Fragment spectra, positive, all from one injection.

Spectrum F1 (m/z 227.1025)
(70.0654 35.6) [C4H8N+ pyrrolinium (proline/pyrrolidine immonium)]|(74.0239 2.0)|(84.0445 58.8) [C4H6NO+ from *C1CCC(=O)N1]|(116.0705 100.0) [C5H10NO2+]|(117.0739 2.1)|(138.0550 3.4) [C7H8NO2+ (C3H7NO2 lost)]|(139.0389 11.2) [C7H7O3+ (C3H8N2O lost)]|(154.0500 7.0) [C7H8NO3+ (C3H7NO lost)]|(168.0292 2.1)|(181.0971 15.0) [C9H13N2O2+ (CH2O2 lost)]|(182.0448 5.7) [C8H8NO4+ (C2H7N lost)]|(200.0547 3.7)|(209.0919 8.8) [C10H13N2O3+ (H2O lost)]|(227.1027 22.0) [C10H15N2O4+ precursor]
Identity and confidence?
Putatively PyroGlu-Pro (C10H14N2O4, [M+H]+): O=C1CCC(C(=O)N2CCCC2C(=O)O)N1. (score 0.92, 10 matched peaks). Observed at 0.5 min.

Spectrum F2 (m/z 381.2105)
(110.0718 2.1) [C5H8N3+]|(120.0807 11.1) [C8H10N+]|(124.0369 6.0) [C4H7NNaO2+]|(151.0477 29.9) [C5H8N2NaO2+]|(152.0319 21.2) [C5H7NNaO3+]|(169.0582 32.5) [C5H10N2NaO3+]|(249.1226 2.3) [C13H17N2O3+]|(253.1523 12.4) [C11H22N2NaO3+]|(297.1437 2.4) [C14H21N2O5+ (C2H9N2Na lost)]|(310.1729 6.8) [C13H25N3NaO4+ (C3H5NO lost)]|(336.1881 16.5) [C15H27N3NaO4+ (CH3NO lost)]|(364.1840 13.0) [C16H27N3NaO5+ (NH3 lost)]|(365.1874 2.1)|(381.2109 100.0) [C16H30N4NaO5+ precursor]
Best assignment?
Likely formula C16H30N4O5 ([M+Na]+, ion C16H30N4NaO5+). Confidence 0.92. Observed at 0.5 min.

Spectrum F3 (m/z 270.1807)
(60.0446 4.4) [C2H6NO+]|(70.0653 6.2) [C4H8N+]|(72.0812 7.6) [C4H10N+]|(86.0964 4.0) [C5H12N+]|(95.0604 4.5) [C5H7N2+]|(110.0713 84.3) [C5H8N3+]|(111.9138 3.7)|(112.0871 7.8) [C5H10N3+]|(156.0770 24.5) [C6H10N3O2+]|(160.8619 3.9)|(162.1645 4.2)|(209.1658 4.5)|(224.1754 40.4) [C12H22N3O+ (CH2O2 lost)]|(270.1807 100.0) [C13H24N3O3+ precursor]
Identity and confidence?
Likely formula C13H23N3O3 ([M+H]+, ion C13H24N3O3+). Class: Carboxylic acids and derivatives. Confidence 0.77. Observed at 0.5 min.

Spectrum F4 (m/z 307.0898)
(84.0807 8.6) [C5H10N+]|(86.0967 4.9) [C5H12N+]|(115.8417 4.1)|(118.0353 4.5)|(247.0684 18.0) [C10H12N2NaO4+ (C2H4O2 lost)]|(307.0898 100.0) [C12H16N2NaO6+ precursor]
What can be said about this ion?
Ion formula C12H16N2NaO6+; adduct and structure open. Confidence 0.90. Observed at 0.6 min.

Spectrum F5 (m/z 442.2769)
(70.0654 100.0) [C4H8N+]|(86.0964 18.6) [C5H12N+]|(97.9503 4.8)|(112.0867 8.0) [C5H10N3+]|(115.0865 10.6) [C5H11N2O+]|(140.0820 18.8) [C6H10N3O+]|(143.1178 8.6) [C7H15N2O+]|(158.0923 11.3) [C6H12N3O2+]|(175.1193 22.4) [C6H15N4O2+]|(255.1452 33.4) [C11H19N4O3+]|(292.0190 5.0)|(321.3669 5.0)|(442.2770 82.4) [C19H36N7O5+ precursor]
What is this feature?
Likely formula C19H35N7O5 ([M+H]+, ion C19H36N7O5+). Class: Polypeptides. Confidence 0.97. Observed at 0.6 min.

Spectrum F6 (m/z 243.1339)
(69.0702 2.9) [C5H9+]|(83.0605 12.6)|(84.0445 59.9) [C4H6NO+]|(84.0808 7.4) [C5H10N+]|(86.0964 100.0) [C5H12N+]|(129.0658 9.2) [C5H9N2O2+]|(132.1017 49.9) [C6H14NO2+]|(141.0659 6.0)|(184.0972 2.1)|(197.1282 42.6) [C10H17N2O2+ (CH2O2 lost)]|(225.1594 7.9)|(226.1635 2.1)|(243.1328 5.5) [C11H19N2O4+ precursor]
Identity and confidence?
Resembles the [M+H]+ spectrum of Pyroglutamylvaline (CC(C)C(NC(=O)C1CCC(=O)N1)C(=O)O, m/z 229.1183); the precursor differs by +CH2. That gives C11H18N2O4 ([M+H]+). Likely change: one more CH2 (methylated form or homolog). The scaffold is a hypothesis. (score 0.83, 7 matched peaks). Observed at 0.6 min.

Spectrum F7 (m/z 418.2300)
(70.0653 7.7) [C4H8N+]|(74.0600 12.9) [C3H8NO+]|(86.0966 49.8) [C5H12N+]|(87.0554 23.0) [C3H7N2O+]|(101.0707 7.9) [C4H9N2O+]|(124.0385 6.3) [C6H6NO2+]|(145.0609 9.8) [C5H9N2O3+]|(170.0447 31.5) [C7H8NO4+]|(186.0873 7.6) [C7H12N3O3+]|(187.0717 42.1) [C7H11N2O4+]|(187.1441 100.0) [C9H19N2O2+]|(204.0981 51.0) [C7H14N3O4+]|(215.1389 27.9) [C10H19N2O3+]|(348.2273 6.6)
Identity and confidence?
Likely formula C17H31N5O7 ([M+H]+, ion C17H32N5O7+). Confidence 0.98. Observed at 0.6 min.
Candidates for C17H31N5O7 [M+H]+, with the chance of each: 0.10 CC(C)CC(NC(=O)C(N)C(C)O)C(=O)NC(CC(N)=O)C(=O)NC(C)C(=O)O (in silico) | 0.04 CCC(C)C(NC(=O)C(N)C(C)O)C(=O)NC(CC(N)=O)C(=O)NC(C)C(=O)O (in silico) | 0.86 not listed

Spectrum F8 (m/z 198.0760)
(70.0653 7.3) [C4H8N+]|(84.0444 45.3) [C4H6NO+]|(86.0964 49.3)|(135.0441 28.3) [C8H7O2+ (CH5NO2 lost)]|(139.0387 28.9) [C7H7O3+ (C2H5NO lost)]|(140.0465 8.2)|(152.0706 100.0) [C8H10NO2+ (CH2O2 lost)]|(163.0399 7.1) [C9H7O3+ (H2O + NH3 lost)]|(170.0210 6.9)|(170.0821 11.6) [C8H12NO3+ (CO lost)]|(181.0495 25.5) [C9H9O4+ (NH3 lost)]|(198.0760 52.1) [C9H12NO4+ precursor]
Identity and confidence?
Ion formula C9H12NO4+; adduct and structure open. Confidence 1.00. Observed at 0.6 min.

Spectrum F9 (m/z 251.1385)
(72.0812 29.0) [C4H10N+]|(89.1073 25.0) [C4H13N2+]|(98.8731 3.3)|(114.0655 3.6)|(145.0288 6.4)|(163.0388 100.0) [C9H7O3+ (C4H12N2 lost)]|(173.1536 4.4)|(234.1120 18.5) [C13H16NO3+ (NH3 lost)]|(251.1378 43.7) [C13H19N2O3+ precursor]
Which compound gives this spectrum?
[M+H]+ of C13H18N2O3. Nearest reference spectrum Caffeoyl putrescin, NCCCCNC(=O)C=Cc1ccc(O)c(O)c1; the fit is partial, so an isomer is as likely. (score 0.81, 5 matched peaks). Observed at 0.7 min.

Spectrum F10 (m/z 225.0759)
(77.1016 4.3)|(91.0541 6.7) [C7H7+]|(95.0490 22.0) [C6H7O+]|(115.9080 5.1)|(121.0649 4.9) [C8H9O+]|(123.0439 73.5) [C7H7O2+]|(149.0598 6.2) [C9H9O2+ (C2H4O3 lost)]|(155.0701 83.6) [C8H11O3+ (C3H2O2 lost)]|(180.0654 26.5)|(183.0653 100.0) [C9H11O4+ (C2H2O lost)]|(225.0747 35.1) [C11H13O5+ precursor]
What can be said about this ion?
Likely formula C11H12O5 ([M+H]+, ion C11H13O5+). Confidence 0.98. Observed at 0.7 min.
Candidates for C11H12O5 [M+H]+, with the chance of each: 0.49 COc1cc(C=O)cc(OC)c1OC(C)=O | 0.51 not listed

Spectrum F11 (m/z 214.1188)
(69.0020 5.3)|(70.0655 12.7) [C4H8N+]|(72.0811 100.0) [C4H10N+]|(84.9598 10.4)|(86.0967 11.3) [C5H12N+]|(87.0556 7.4) [C3H7N2O+]|(127.0867 31.7) [C6H11N2O+ (C3H5NO2 lost)]|(140.9997 6.2)|(141.1021 34.3) [C7H13N2O+ (C2H3NO2 lost)]|(158.9284 8.5)|(169.0971 9.9) [C8H13N2O2+ (CH3NO lost)]|(176.9376 12.6)|(186.1236 22.0) [C8H16N3O2+ (CO lost)]|(194.8617 5.5)
What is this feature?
Ion formula C9H16N3O3+; adduct and structure open. Confidence 0.92. Observed at 0.7 min.
Candidates, with the chance of each: 0.14 Asn-Val, CC(C)C(NC(=O)C(N)CC(N)=O)C(=O)O as [M+H-H2O]+ | 0.07 2-[(2S,5S)-3,6-dioxo-5-propan-2-ylpiperazin-2-yl]acetamide, CC(C)C1NC(=O)C(CC(N)=O)NC1=O as [M+H]+ (in silico) | 0.79 not listed

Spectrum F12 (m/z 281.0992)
(77.0593 3.0)|(94.9468 3.4)|(119.0875 4.1)|(120.0653 6.7) [C4H10NO3+]|(136.0617 100.0) [C5H6N5+]|(162.0409 64.8) [C6H4N5O+]|(181.8717 4.1)|(260.8300 4.0)|(281.0996 15.0) [C10H13N6O4+ precursor]
What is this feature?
Likely formula C10H12N6O4 ([M+H]+, ion C10H13N6O4+). Confidence 1.00. Observed at 0.8 min.
Candidates for C10H12N6O4 [M+H]+, with the chance of each: 0.58 3-hydroxy-2-(7H-purin-6-ylcarbamoylamino)butanoic acid, CC(O)C(NC(=O)Nc1ncnc2nc[nH]c12)C(=O)O | 0.42 not listed

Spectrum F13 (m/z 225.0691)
(58.9955 7.4) [C2H3S+]|(76.0217 100.0) [C2H6NS+]|(88.0394 27.2) [C3H6NO2+]|(94.0651 21.8) [C6H8N+]|(106.0651 23.0) [C7H8N+]|(118.0650 6.3) [C8H8N+]|(121.0758 63.4) [C7H9N2+]|(122.0601 9.6) [C7H8NO+]|(130.0651 9.2) [C9H8N+ (CH5NO2S lost)]|(132.0113 24.3) [C4H6NO2S+ (C6H7N lost)]|(138.0373 28.4) [C7H8NS+ (C3H5NO2 lost)]|(162.0370 54.2) [C9H8NS+ (CH5NO2 lost)]|(220.9889 4.5)|(225.0692 85.9) [C10H13N2O2S+ precursor]
What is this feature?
C10H13N2O2S+ fits the precursor and fragments; [M+H]+ of C10H12N2O2S. Structure not assigned. Observed at 0.8 min.

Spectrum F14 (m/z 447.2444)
(57.0298 5.2)|(68.0878 5.4)|(72.0810 81.1) [C4H10N+]|(86.0965 100.0) [C5H12N+]|(102.0549 14.4) [C4H8NO2+]|(201.1231 54.4) [C9H17N2O3+]|(215.1398 6.8) [C10H19N2O3+]|(219.1339 45.7) [C9H19N2O4+]|(229.1178 75.1) [C10H17N2O4+]|(351.7801 5.8)
Identity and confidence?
Likely formula C19H34N4O8 ([M+H]+, ion C19H35N4O8+). Confidence 1.00. Observed at 1.1 min.
Candidates for C19H34N4O8 [M+H]+, with the chance of each: 0.16 CCC(C)C(NC(=O)C(CCC(=O)O)NC(=O)C(N)C(C)C)C(=O)NC(CO)C(=O)O (in silico) | 0.84 not listed

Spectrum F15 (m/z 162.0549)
(79.9582 1.0)|(84.9596 1.9)|(116.0496 6.1) [C8H6N+ (CH2O2 lost)]|(134.0598 11.5) [C8H8NO+ (CO lost)]|(135.0440 2.0) [C8H7O2+ (HCN lost)]|(144.0442 10.7) [C9H6NO+ (H2O lost)]|(145.0280 1.2) [C9H5O2+ (NH3 lost)]|(162.0549 100.0) [C9H8NO2+ precursor]
Which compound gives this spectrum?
Likely formula C9H7NO2 ([M+H]+, ion C9H8NO2+). Confidence 0.91. Observed at 1.6 min.

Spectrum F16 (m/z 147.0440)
(84.0446 18.6)|(84.0811 5.7)|(86.0965 4.2)|(88.9686 3.7)|(91.0542 32.9) [C7H7+ (C2O2 lost)]|(91.9142 3.5)|(97.0075 3.6)|(113.0616 3.6)|(119.0491 75.1) [C8H7O+ (CO lost)]|(123.9644 24.9)|(124.0147 7.8)|(128.9508 20.0)|(130.0858 4.2)|(147.0440 100.0) [C9H7O2+ precursor]
What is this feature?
Ion formula C9H7O2+; adduct and structure open. Confidence 1.00. Observed at 2.0 min.

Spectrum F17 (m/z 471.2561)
(70.0654 100.0) [C4H8N+]|(84.0445 25.8) [C4H6NO+]|(101.0710 46.4) [C4H9N2O+]|(115.0865 13.0) [C5H11N2O+]|(184.1083 19.6) [C8H14N3O2+]|(195.0762 31.1) [C9H11N2O3+]|(197.1284 21.7) [C10H17N2O2+]|(226.1187 27.0) [C10H16N3O3+]|(242.1498 46.0) [C11H20N3O3+]|(243.1336 38.5) [C11H19N2O4+]|(264.0974 15.4) [C12H14N3O4+]|(306.1075 21.6)|(323.1335 15.4) [C14H19N4O5+]|(357.2132 30.8) [C16H29N4O5+]
Which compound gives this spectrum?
Likely formula C20H34N6O7 ([M+H]+, ion C20H35N6O7+). Confidence 1.00. Observed at 2.0 min.
Candidates for C20H34N6O7 [M+H]+, with the chance of each: 0.09 CC(C)CC(NC(=O)C(CCC(N)=O)NC(=O)C1CCCN1C(=O)C(N)CC(N)=O)C(=O)O (in silico) | 0.04 CCC(C)C(NC(=O)C(CCC(N)=O)NC(=O)C1CCCN1C(=O)C(N)CC(N)=O)C(=O)O (in silico) | 0.87 not listed

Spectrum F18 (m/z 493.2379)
(151.0483 4.3) [C5H8N2NaO2+]|(152.0322 2.7)|(155.0431 3.7)|(169.0584 10.9) [C5H10N2NaO3+]|(234.0849 23.7) [C9H13N3NaO3+]|(252.0960 23.0) [C9H15N3NaO4+]|(318.1530 2.6)|(334.1481 4.0) [C13H21N5NaO4+]|(335.1328 13.1) [C13H20N4NaO5+]|(362.1426 2.3)|(363.1277 8.2) [C14H20N4NaO6+]|(380.1540 92.7) [C14H23N5NaO6+]|(381.1562 3.9)|(493.2382 100.0) [C20H34N6NaO7+ precursor]
Which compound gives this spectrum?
Likely formula C20H34N6O7 ([M+Na]+, ion C20H34N6NaO7+). Confidence 0.92. Observed at 2.0 min.
Candidates for C20H34N6O7 [M+Na]+, with the chance of each: 0.10 CCC(C)C(NC(=O)C(CCC(N)=O)NC(=O)C1CCCN1C(=O)C(N)CC(N)=O)C(=O)O (in silico) | 0.90 not listed

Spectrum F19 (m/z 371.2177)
(81.0335 15.3) [C5H5O+]|(86.0965 17.4) [C5H12N+]|(135.0806 8.4) [C9H11O+]|(164.1068 100.0) [C10H14NO+]|(168.1018 13.8) [C9H14NO2+]|(186.1127 16.1) [C9H16NO3+]|(194.1174 20.0) [C11H16NO2+]|(196.1329 47.6) [C11H18NO2+]|(210.1125 23.7) [C11H16NO3+]|(212.1278 40.3) [C11H18NO3+]|(277.1905 21.5) [C16H25N2O2+ (C2H6O4 lost)]|(323.1963 90.3) [C17H27N2O4+ (CH4O2 lost)]|(353.2068 25.6) [C18H29N2O5+ (H2O lost)]|(371.2173 29.3) [C18H31N2O6+ precursor]
What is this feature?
Best ion formula, uncertain: C18H31N2O6+. Confidence 0.59. Observed at 2.1 min.

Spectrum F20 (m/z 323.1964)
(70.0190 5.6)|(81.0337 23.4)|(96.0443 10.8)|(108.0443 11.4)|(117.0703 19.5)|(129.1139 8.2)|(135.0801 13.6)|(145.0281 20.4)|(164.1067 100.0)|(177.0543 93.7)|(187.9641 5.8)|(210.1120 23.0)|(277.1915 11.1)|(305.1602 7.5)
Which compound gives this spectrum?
No annotation. Observed at 2.1 min.

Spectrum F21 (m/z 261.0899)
(86.0061 8.1) [C3H4NS+]|(86.0964 9.1) [C5H12N+]|(116.0163 52.1) [C4H6NOS+]|(120.0808 9.6) [C8H10N+]|(130.0650 9.8) [C9H8N+]|(140.0528 32.8) [C7H10NS+]|(143.0276 37.2) [C5H7N2OS+]|(144.0112 24.4) [C5H6NO2S+]|(157.0757 7.3) [C10H9N2+]|(158.0598 9.1) [C10H8NO+]|(162.0217 34.2) [C5H8NO3S+ (C5H9NO lost)]|(189.0325 11.9) [C6H9N2O3S+ (C4H8O lost)]|(243.0796 100.0) [C10H15N2O3S+ (H2O lost)]|(261.0898 33.3) [C10H17N2O4S+ precursor]
What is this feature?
Likely formula C10H16N2O4S ([M+H]+, ion C10H17N2O4S+). Confidence 0.78. Observed at 2.1 min.

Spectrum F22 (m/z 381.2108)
(57.0755 3.3)|(104.9915 3.9)|(108.9363 4.1)|(169.0582 53.3) [C5H10N2NaO3+]|(236.1373 17.4) [C10H19N3NaO2+]|(282.1418 96.0) [C11H21N3NaO4+ (C5H9NO lost)]|(283.1425 4.8)|(381.2111 100.0) [C16H30N4NaO5+ precursor]
What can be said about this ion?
Likely formula C16H30N4O5 ([M+Na]+, ion C16H30N4NaO5+). Confidence 0.97. Observed at 2.1 min.

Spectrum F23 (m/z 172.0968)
(69.0701 100.0) [C5H9+]|(70.0652 9.7) [C4H8N+]|(72.0446 15.2) [C3H6NO+]|(72.0811 7.0) [C4H10N+]|(86.0964 78.7) [C5H12N+ (C3H2O3 lost)]|(89.0711 28.1)|(104.0341 83.0) [C3H6NO3+ (C5H8 lost)]|(112.0757 23.4) [C6H10NO+ (C2H4O2 lost)]|(116.0340 14.8) [C4H6NO3+ (C4H8 lost)]|(125.9610 13.4)|(130.9670 13.7)|(148.9771 43.5)|(154.0866 16.1) [C8H12NO2+ (H2O lost)]|(172.0966 82.2) [C8H14NO3+ precursor]
Identity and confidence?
Ion formula C8H14NO3+; adduct and structure open. Confidence 0.99. Observed at 2.2 min.

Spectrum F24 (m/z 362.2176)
(60.0813 7.5) [C3H10N+]|(85.0284 48.9) [C4H5O2+]|(95.0855 36.5) [C7H11+]|(96.1211 5.0)|(110.0708 6.0)|(121.9851 5.4)|(137.0960 26.5) [C9H13O+]|(139.0758 7.0) [C8H11O2+]|(144.1013 7.0) [C7H14NO2+]|(165.0908 43.5) [C10H13O2+]|(183.1007 9.1) [C10H15O3+]|(200.9487 5.5)|(239.1275 23.4)|(362.2174 100.0) [C17H32NO7+ precursor]
Identity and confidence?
[M+H]+ of CAR 10:1;O3, C17H31NO7. Confidence 0.96. Observed at 2.2 min.

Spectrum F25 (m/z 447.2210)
(51.8994 5.5)|(75.9011 6.4)|(86.0965 10.8) [C5H12N+]|(138.0528 14.7) [C5H9NNaO2+]|(207.1106 10.4) [C9H16N2NaO2+]|(235.1059 8.1) [C10H16N2NaO3+]|(253.1153 14.2) [C10H18N2NaO4+]|(350.1689 35.1) [C15H25N3NaO5+ (C5H7NO lost)]|(447.2208 100.0) [C20H32N4NaO6+ precursor]
Identity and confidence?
Likely formula C20H32N4O6 ([M+Na]+, ion C20H32N4NaO6+). Confidence 0.95. Observed at 2.3 min.

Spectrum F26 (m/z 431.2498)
(59.0803 2.1)|(72.0812 3.8)|(86.0965 100.0) [C5H12N+]|(87.0998 3.8)|(130.0496 4.8) [C5H8NO3+]|(148.0602 4.2) [C5H10NO4+]|(170.0443 3.3)|(187.0714 3.5)|(199.1802 39.5) [C11H23N2O+]|(205.0815 18.7) [C7H13N2O5+]|(227.1758 20.3) [C12H23N2O2+]|(240.0149 2.5)|(318.1666 3.0)|(431.2532 2.9) [C19H35N4O7+ precursor]
What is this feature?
Likely formula C19H34N4O7 ([M+H]+, ion C19H35N4O7+). Class: Polypeptides. Confidence 0.98. Observed at 2.3 min.

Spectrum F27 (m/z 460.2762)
(86.0965 100.0) [C5H12N+]|(125.1074 2.1)|(133.0608 29.9) [C4H9N2O3+]|(142.1228 7.6) [C8H16NO+]|(187.1439 21.1) [C9H19N2O2+]|(197.1288 21.1) [C10H17N2O2+]|(215.1390 11.4) [C10H19N2O3+]|(229.1184 8.3) [C10H17N2O4+]|(246.1446 26.5) [C10H20N3O4+]|(310.2126 12.2) [C16H28N3O3+]
Identity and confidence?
Likely formula C20H37N5O7 ([M+H]+, ion C20H38N5O7+). Confidence 0.96. Observed at 2.3 min.

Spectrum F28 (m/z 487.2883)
(86.0965 100.0) [C5H12N+]|(87.0552 5.8) [C3H7N2O+]|(110.0712 10.1) [C5H8N3+]|(115.8450 4.6)|(131.1179 23.6) [C6H15N2O+]|(133.0601 5.7) [C4H9N2O3+]|(212.0912 6.5) [C10H14NO4+]|(225.1228 8.2) [C11H17N2O3+]|(229.1174 14.1) [C10H17N2O4+]|(242.1502 24.9) [C11H20N3O3+]|(246.1448 8.7) [C10H20N3O4+]|(246.7739 4.6)|(251.0233 4.7)|(259.9000 5.4)
What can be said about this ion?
Ion formula C21H39N6O7+; adduct and structure open. Confidence 1.00. Observed at 2.3 min.

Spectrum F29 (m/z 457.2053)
(70.0654 9.7) [C4H8N+]|(72.0810 9.9) [C4H10N+]|(86.0963 8.1) [C5H12N+]|(106.8889 5.9)|(184.1776 6.6)|(199.0277 6.1)|(244.9118 5.3)|(261.0839 29.1)|(358.1380 67.2) [C16H21N3NaO5+ (C5H9NO lost)]|(439.1869 9.3)|(457.2048 100.0) [C21H30N4NaO6+ precursor]
Best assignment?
Likely formula C21H30N4O6 ([M+Na]+, ion C21H30N4NaO6+). Confidence 0.97. Observed at 2.4 min.

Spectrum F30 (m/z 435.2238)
(51.9748 3.2)|(70.0654 81.9) [C4H8N+]|(81.9966 3.5)|(86.0965 5.8) [C5H12N+]|(136.0753 16.6) [C8H10NO+]|(193.0967 8.5) [C10H13N2O2+]|(215.1391 100.0) [C10H19N2O3+]
What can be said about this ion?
Likely formula C21H30N4O6 ([M+H]+, ion C21H31N4O6+). Confidence 1.00. Observed at 2.4 min.
Candidates for C21H30N4O6 [M+H]+, with the chance of each: 0.21 CC(C)C(NC(=O)C1CCCN1C(=O)C(Cc1ccc(O)cc1)NC(=O)CN)C(=O)O (in silico) | 0.79 not listed

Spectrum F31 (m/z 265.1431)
(119.0854 57.2) [C9H11+]|(135.0803 82.7) [C9H11O+]|(147.0803 44.9) [C10H11O+]|(159.0804 41.4) [C11H11O+]|(159.1168 46.9) [C12H15+]|(161.0961 47.3) [C11H13O+]|(165.0908 45.7) [C10H13O2+]|(175.0753 100.0) [C11H11O2+ (C4H10O2 lost)]|(175.1114 54.7) [C12H15O+ (C3H6O3 lost)]|(187.1116 56.4) [C13H15O+ (C2H6O3 lost)]|(201.1272 42.7) [C14H17O+ (CH2O2 + H2O lost)]|(203.1064 53.8) [C13H15O2+ (C2H6O2 lost)]|(247.1325 48.4) [C15H19O3+ (H2O lost)]|(265.1429 58.0) [C15H21O4+ precursor]
What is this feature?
Ion formula C15H21O4+; adduct and structure open. Confidence 1.00. Observed at 2.4 min.

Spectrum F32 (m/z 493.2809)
(84.0807 31.4) [C5H10N+]|(98.0965 48.7) [C6H12N+]|(100.0756 37.3) [C5H10NO+]|(112.1120 22.8) [C7H14N+]|(129.1384 11.0) [C7H17N2+]|(155.1178 34.4) [C8H15N2O+]|(169.1337 23.8) [C9H17N2O+]|(214.1913 31.2) [C11H24N3O+]|(229.2033 8.0)|(251.0700 55.7) [C16H11O3+]|(265.0858 31.6) [C17H13O3+]|(322.1437 8.8) [C20H20NO3+]|(348.1245 11.6) [C21H18NO4+]|(493.2823 100.0) [C28H37N4O4+ precursor]
Best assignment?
Likely formula C28H36N4O4 ([M+H]+, ion C28H37N4O4+). Confidence 0.96. Observed at 2.5 min.
Candidates for C28H36N4O4 [M+H]+, with the chance of each: 0.28 O=C1C2c3cc(ccc3OC2c2ccc(O)cc2)C2CC(O)=NCCCN1CCCCNCCCN2 | 0.17 O=C1CC2NCCCNCCCCN(CCCN1)C(=O)C=Cc1ccc(O)c(c1)Oc1ccc2cc1 | 0.05 O=C1CC2NCCCCNCCCN(CCCN1)C(=O)C1c3cc2ccc3OC1c1ccc(O)cc1 | 0.04 O=C1CC2NCCCNCCCCN(CCCN1)C(=O)C1c3c(cccc32)OC1c1ccc(O)cc1 | 0.46 not listed

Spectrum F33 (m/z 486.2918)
(66.9736 4.8)|(70.0655 55.2) [C4H8N+]|(80.9898 5.2)|(86.0965 25.9) [C5H12N+]|(157.0970 7.2) [C7H13N2O2+]|(157.1333 7.5) [C8H17N2O+]|(185.0917 9.7) [C8H13N2O3+]|(215.1390 100.0) [C10H19N2O3+]|(242.1516 5.6)|(251.2806 6.6)|(302.1725 11.6)|(316.1534 6.4)|(354.8389 7.3)|(445.1924 6.7)
Which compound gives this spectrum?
Likely formula C22H39N5O7 ([M+H]+, ion C22H40N5O7+). Confidence 0.95. Observed at 2.5 min.
Candidates for C22H39N5O7 [M+H]+, with the chance of each: 0.06 CC(C)CC(NC(=O)C(C)N)C(=O)NC(CO)C(=O)N1CCCC1C(=O)NC(C(=O)O)C(C)C (in silico) | 0.06 CC(C)CC(N)C(=O)NC(C)C(=O)NC(CO)C(=O)N1CCCC1C(=O)NC(C(=O)O)C(C)C (in silico) | 0.88 not listed

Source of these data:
Organism: Mus musculus
Mass spectrometer: Q Exactive
Preparation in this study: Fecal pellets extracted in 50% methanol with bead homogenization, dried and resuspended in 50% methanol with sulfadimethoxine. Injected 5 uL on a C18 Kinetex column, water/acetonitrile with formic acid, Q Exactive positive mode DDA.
Run details: method: C18 reverse phase, positive mode, Q Exactive; time: day 48; social defeat: SD; treatment: heat-killed Mycobacterium vaccae immunization (vs vehicle); latitude and longitude as deposited: 40.10 N, 107.25 W; setting: normal light:dark cycle; strain: C57BL/6N; material: feces
Data set: ONR Primary - Stool
Tags: GNPS, stool, sleep, metabolomics
Repository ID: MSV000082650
